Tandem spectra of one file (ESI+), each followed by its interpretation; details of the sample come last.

{"title": "S1", "selected_ion_mz": 384.2021, "z": "1+", "peaks": [[99.0441, 0.23, "C5H7O2+"], [107.0855, 0.21, "C8H11+"], [173.0960, 0.22, "C12H13O+"], [187.1123, 0.22, "C13H15O+"], [191.1070, 0.22, "C12H15O2+"], [201.0911, 0.25, "C13H13O2+"], [203.1067, 0.22, "C13H15O2+"], [215.1079, 0.26], [229.1225, 0.41], [243.1011, 0.21], [243.1383, 0.28, "C16H19O2+"], [247.0975, 0.23], [247.1335, 0.28, "C15H19O3+"], [257.1172, 0.31, "C16H17O3+"], [261.1120, 0.24], [261.1489, 0.22, "C16H21O3+"], [271.1332, 0.41, "C17H19O3+"], [275.0914, 0.22], [275.1277, 0.26, "C16H19O4+"], [289.1074, 0.32, "C16H17O5+"], [289.1434, 0.59, "C17H21O4+"], [299.1273, 0.23, "C18H19O4+"], [303.1591, 0.46, "C18H23O4+"], [307.1176, 0.31, "C16H19O6+"], [307.1541, 0.42, "C17H23O5+"], [317.1025, 0.22], [317.1386, 0.50, "C18H21O5+"], [321.1331, 0.27, "C17H21O6+"], [321.1703, 0.53, "C18H25O5+"], [331.1538, 0.46, "C19H23O5+"], [335.1119, 0.39], [335.1491, 0.63, "C18H23O6+"], [349.1275, 0.35], [349.1649, 1.00, "C19H25O6+"], [367.1379, 0.31], [367.1759, 0.71, "C19H27O7+"]]}
Call: Likely formula C19H26O7 ([M+NH4]+, ion C19H30NO7+). (p = 0.99). Eluted at 6.8 min.

{"title": "S2", "selected_ion_mz": 442.2074, "z": "1+", "peaks": [[83.0859, 0.04], [89.0599, 0.05, "C4H9O2+"], [111.0806, 0.04, "C7H11O+"], [115.0755, 0.26, "C6H11O2+"], [117.0547, 1.00, "C5H9O3+"], [143.1068, 0.04, "C8H15O2+"], [155.1068, 0.07, "C9H15O2+"], [161.0813, 0.11, "C7H13O4+"], [173.0964, 0.03], [227.1075, 0.04], [231.1023, 0.04], [241.1227, 0.04, "C16H17O2+"], [245.1185, 0.04], [255.1018, 0.03], [259.1334, 0.05, "C16H19O3+"], [269.1176, 0.05], [273.1134, 0.04], [283.1331, 0.04], [287.1284, 0.06], [297.1126, 0.04, "C18H17O4+"], [301.1438, 0.06, "C18H21O4+"], [305.1387, 0.04, "C17H21O5+"], [315.1234, 0.07, "C18H19O5+"], [329.1386, 0.07, "C19H21O5+"], [333.1333, 0.05, "C18H21O6+"], [347.1500, 0.11, "C19H23O6+"], [357.1341, 0.04, "C20H21O6+"], [361.1278, 0.04], [361.1662, 0.05], [365.1610, 0.06], [375.1453, 0.09, "C20H23O7+"], [379.1763, 0.06, "C20H27O7+"], [389.1545, 0.05], [393.1543, 0.10, "C20H25O8+"], [407.1683, 0.11], [425.1833, 0.06]]}
Call: Likely formula C21H28O9 ([M+NH4]+, ion C21H32NO9+). (p = 0.94). Eluted at 6.8 min.

{"title": "S3", "selected_ion_mz": 398.1800, "z": "1+", "peaks": [[117.0549, 0.28, "C5H9O3+"], [155.1067, 0.34, "C9H15O2+"], [215.1078, 0.35, "C14H15O2+"], [229.1223, 0.34, "C15H17O2+"], [243.1025, 0.36], [243.1384, 0.27, "C16H19O2+"], [257.1174, 0.39, "C16H17O3+"], [257.1537, 0.30, "C17H21O2+"], [259.1332, 0.27, "C16H19O3+"], [271.0982, 0.29], [271.1331, 0.29, "C17H19O3+"], [275.1281, 0.48, "C16H19O4+"], [285.1122, 0.33, "C17H17O4+"], [285.1483, 0.34, "C18H21O3+"], [289.1078, 0.31, "C16H17O5+"], [289.1436, 0.32, "C17H21O4+"], [299.1642, 0.26], [303.1227, 0.80, "C17H19O5+"], [303.1591, 0.38, "C18H23O4+"], [313.1432, 0.25], [317.1385, 0.41, "C18H21O5+"], [317.1753, 0.47], [321.1336, 0.47, "C17H21O6+"], [331.1175, 0.52, "C18H19O6+"], [331.1546, 0.44], [335.1490, 0.77, "C18H23O6+"], [335.1863, 0.28], [345.1327, 0.25, "C19H21O6+"], [345.1703, 0.53], [349.1285, 0.74, "C18H21O7+"], [349.1659, 0.40], [363.1433, 0.88, "C19H23O7+"], [363.1810, 0.78], [366.1587, 0.25], [381.1538, 1.00, "C19H25O8+"], [381.1929, 0.41]]}
Call: Likely formula C19H24O8 ([M+NH4]+, ion C19H28NO8+). (p = 0.98). Eluted at 6.8 min.

{"title": "S4", "selected_ion_mz": 472.2184, "z": "1+", "peaks": [[99.0442, 0.53, "C5H7O2+"], [161.0959, 0.34, "C11H13O+"], [201.0913, 0.35, "C13H13O2+"], [215.1072, 0.39, "C14H15O2+"], [229.1224, 0.37, "C15H17O2+"], [231.1022, 0.35, "C14H15O3+"], [239.1077, 0.39, "C16H15O2+"], [243.1030, 0.40], [243.1385, 0.33, "C16H19O2+"], [245.1172, 0.37, "C15H17O3+"], [257.1176, 0.46, "C16H17O3+"], [267.1042, 0.35], [285.1121, 0.61], [289.1076, 0.34], [299.1279, 0.68], [303.1219, 0.46], [313.1432, 0.41, "C19H21O4+"], [317.1385, 0.67], [327.1228, 0.61, "C19H19O5+"], [331.1168, 0.36], [331.1548, 0.47, "C19H23O5+"], [345.1334, 0.79, "C19H21O6+"], [349.1284, 0.33], [359.1497, 0.76, "C20H23O6+"], [363.1438, 0.55, "C19H23O7+"], [373.1249, 0.47], [377.1622, 0.84], [387.1396, 0.49], [391.1344, 0.46], [391.1813, 0.39], [395.1725, 0.51], [405.1544, 1.00, "C21H25O8+"], [419.1648, 0.44], [423.1675, 0.79], [437.1815, 0.77, "C22H29O9+"], [447.3471, 0.43]]}
Call: Likely formula C22H30O10 ([M+NH4]+, ion C22H34NO10+). (p = 0.94). Eluted at 6.9 min.

{"title": "S5", "selected_ion_mz": 442.2078, "z": "1+", "peaks": [[89.0598, 0.45, "C4H9O2+"], [111.0808, 0.34, "C7H11O+"], [117.0547, 0.30, "C5H9O3+"], [117.0912, 0.35, "C6H13O2+"], [133.0861, 0.35, "C6H13O3+"], [143.1069, 0.35, "C8H15O2+"], [155.1068, 0.79, "C9H15O2+"], [227.1074, 0.35, "C15H15O2+"], [229.1230, 0.30, "C15H17O2+"], [241.1228, 0.47, "C16H17O2+"], [245.1167, 0.32, "C15H17O3+"], [255.1022, 0.31], [259.0970, 0.30], [259.1323, 0.37, "C16H19O3+"], [269.1172, 0.38], [273.1121, 0.37], [283.1322, 0.37, "C18H19O3+"], [287.1280, 0.54], [301.1432, 0.45, "C18H21O4+"], [305.1382, 0.42, "C17H21O5+"], [315.1227, 0.59, "C18H19O5+"], [319.1545, 0.30, "C18H23O5+"], [329.1384, 0.55, "C19H21O5+"], [333.1332, 0.54, "C18H21O6+"], [343.1174, 0.32, "C19H19O6+"], [347.1489, 0.88, "C19H23O6+"], [357.1327, 0.31, "C20H21O6+"], [361.1653, 0.51, "C20H25O6+"], [365.1594, 0.55, "C19H25O7+"], [375.1441, 0.77, "C20H23O7+"], [375.1856, 0.32], [379.1756, 0.50, "C20H27O7+"], [389.1560, 0.50], [393.1552, 1.00, "C20H25O8+"], [407.1684, 0.82], [425.1835, 0.45]]}
Call: Likely formula C21H28O9 ([M+NH4]+, ion C21H32NO9+). (p = 0.98). Eluted at 6.9 min.

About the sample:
Source given for the study: environmental samples
Acquired on: Q Exactive
Preparation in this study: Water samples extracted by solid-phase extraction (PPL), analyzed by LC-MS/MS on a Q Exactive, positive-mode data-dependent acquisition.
Setting: coral reef, Moorea
Extract: solid-phase extraction (PPL)
Material: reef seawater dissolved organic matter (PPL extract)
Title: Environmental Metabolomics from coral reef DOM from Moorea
